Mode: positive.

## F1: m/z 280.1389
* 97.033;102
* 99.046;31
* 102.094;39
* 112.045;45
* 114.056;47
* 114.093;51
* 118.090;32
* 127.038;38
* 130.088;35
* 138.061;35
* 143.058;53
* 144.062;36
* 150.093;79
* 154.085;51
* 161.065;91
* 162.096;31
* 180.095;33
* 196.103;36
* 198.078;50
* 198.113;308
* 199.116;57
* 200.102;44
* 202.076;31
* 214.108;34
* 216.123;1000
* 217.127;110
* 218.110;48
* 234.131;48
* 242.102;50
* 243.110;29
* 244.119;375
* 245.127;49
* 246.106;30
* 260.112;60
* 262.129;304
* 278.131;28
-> C11H22NO7+; most likely C11H21NO7 as [M+H]+. No structure assigned. Likely class: Carboxylic acids and derivatives. Confidence 0.95. RT = 0.3 min.
Candidates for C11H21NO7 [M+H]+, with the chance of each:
- CC(C)C(NCC(=O)C(O)C(O)C(O)CO)C(=O)O (22%)
- N-(1-Deoxy-1-fructosyl)valine, CC(C)C(NCC1(O)OC(CO)C(O)C1O)C(=O)O (20%)
- N-(1-deoxy-fructopyranos-1-yl)-valine betaine, CC(C)C(NCC1(O)OCC(O)C(O)C1O)C(=O)O (19%)
- CC(C)C(NC(C=O)C(O)C(O)C(O)CO)C(=O)O (8%)
- not listed (31%)
Fragment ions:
- m/z 262.129 C11H20NO6+ (H2O lost)
- m/z 244.119 C11H18NO5+ (2 H2O lost)
- m/z 216.123 C10H18NO4+ (CH2O2 + H2O lost)
- m/z 198.113 C10H16NO3+ (CH6O4 lost)
- m/z 154.085 C8H12NO2+
- m/z 114.056 C5H8NO2+

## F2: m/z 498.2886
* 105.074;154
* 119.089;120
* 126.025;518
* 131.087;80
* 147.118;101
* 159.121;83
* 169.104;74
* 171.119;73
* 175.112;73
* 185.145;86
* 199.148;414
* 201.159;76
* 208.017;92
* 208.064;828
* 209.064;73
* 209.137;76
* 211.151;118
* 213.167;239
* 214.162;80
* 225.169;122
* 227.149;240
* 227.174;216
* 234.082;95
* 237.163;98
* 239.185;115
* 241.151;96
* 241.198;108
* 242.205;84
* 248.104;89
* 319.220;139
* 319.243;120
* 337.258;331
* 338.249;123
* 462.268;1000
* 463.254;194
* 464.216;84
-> [M+H-H2O]+ of C26H45NO7S: Taurocholic acid, CC(CCC(=O)NCCS(=O)(=O)O)C1CCC2C3C(O)CC4CC(O)CCC4(C)C3CC(O)C12C, or an isomer much like it. Likely class: Steroids and steroid derivatives. Confidence 0.93. RT = 3.9 min.
Candidates, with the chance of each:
- Taurocholic acid, CC(CCC(=O)NCCS(=O)(=O)O)C1CCC2C3C(O)CC4CC(O)CCC4(C)C3CC(O)C12C as [M+H-H2O]+ (48%)
- CC(CCC(=O)NCCS(=O)(=O)O)C1CCC2C3(O)CCC4CC(O)CCC4(C)C3CC(O)C12C as [M+H-H2O]+ (7%)
- CC(CCC(=O)NCCS(=O)(=O)O)C1C(O)CC2C3C(O)CC4CC(O)CCC4(C)C3CCC21C as [M+H-H2O]+ (6%)
- CC(CCC(=O)NCCS(=O)(=O)O)C1CCC2=C3CCC4CC(O)CCC4(C)C3CC(O)C21C as [M+H]+ (in silico) (5%)
- not listed (34%)
Fragment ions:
- m/z 463.254 C26H39O5S+ (H2O + NH3 lost)
- m/z 462.268 C26H40NO4S+ (2 H2O lost)
- m/z 241.198 C15H29S+
- m/z 237.163 C18H21+
- m/z 214.162 C12H24NS+
- m/z 213.167 C13H25S+
- m/z 211.151 C13H23S+
- m/z 209.064 C11H13O2S+
- m/z 208.064 C7H14NO4S+
- m/z 199.148 C15H19+
- m/z 175.112 C12H15O+
- m/z 171.119 C10H19S+
- m/z 169.104 C10H17S+
- m/z 159.121 C9H19S+
- m/z 147.118 C11H15+
- m/z 131.087 C10H11+
- m/z 119.089 C6H15S+
- m/z 105.074 C5H13S+

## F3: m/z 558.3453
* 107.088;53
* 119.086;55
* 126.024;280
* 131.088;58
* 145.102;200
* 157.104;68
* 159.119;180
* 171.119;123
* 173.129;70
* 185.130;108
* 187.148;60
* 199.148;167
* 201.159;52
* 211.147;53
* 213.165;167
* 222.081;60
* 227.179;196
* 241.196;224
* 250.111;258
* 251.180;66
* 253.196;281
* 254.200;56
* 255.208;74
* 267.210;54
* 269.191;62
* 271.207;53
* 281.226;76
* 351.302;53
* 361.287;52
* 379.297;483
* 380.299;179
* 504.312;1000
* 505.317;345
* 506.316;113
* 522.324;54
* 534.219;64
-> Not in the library, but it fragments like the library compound (CC(CCC(=O)NCCS(=O)(=O)O)C1C(O)CC2C3C(O)CC4CC(O)CCC4(C)C3CCC21C) offset by +42.0470 = +C3H6. (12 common, 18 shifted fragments) Likely C29H51NO7S, observed as [M+H]+. The link is tentative. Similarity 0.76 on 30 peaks. RT = 4.9 min.
Fragment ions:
- m/z 504.312 C29H46NO4S+ (3 H2O lost)
- m/z 379.297 C27H39O+
- m/z 361.287 C27H37+
- m/z 281.226 C21H29+
- m/z 267.210 C20H27+
- m/z 253.196 C19H25+
- m/z 251.180 C19H23+
- m/z 250.111 C10H20NO4S+
- m/z 227.179 C17H23+
- m/z 211.147 C16H19+
- m/z 199.148 C15H19+
- m/z 187.148 C14H19+
- m/z 171.119 C10H19S+
- m/z 159.119 C9H19S+
- m/z 157.104 C9H17S+
- m/z 131.088 C7H15S+

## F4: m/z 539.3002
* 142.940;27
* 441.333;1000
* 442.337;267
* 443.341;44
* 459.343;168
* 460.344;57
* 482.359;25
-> C27H48NaO7S+; most likely C27H48O7S as [M+Na]+. No structure assigned. Likely class: Steroids and steroid derivatives. Confidence 0.99. RT = 5.5 min.
Fragment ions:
- m/z 459.343 C27H48NaO4+ (SO3 lost)
- m/z 441.333 C27H46NaO3+ (H2O4S lost)

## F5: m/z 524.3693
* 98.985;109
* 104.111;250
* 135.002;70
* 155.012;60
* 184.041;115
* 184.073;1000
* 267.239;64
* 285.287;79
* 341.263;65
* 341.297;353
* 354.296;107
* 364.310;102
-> Composition C26H55NO7P+; not identified further. Likely class: Glycerophospholipids. Confidence 1.00. RT = 6.6 min.
Fragment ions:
- m/z 184.073 C5H15NO4P+
- m/z 98.985 H4O4P+

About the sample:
Source given for the study: animalia
Instrument: maXis
Preparation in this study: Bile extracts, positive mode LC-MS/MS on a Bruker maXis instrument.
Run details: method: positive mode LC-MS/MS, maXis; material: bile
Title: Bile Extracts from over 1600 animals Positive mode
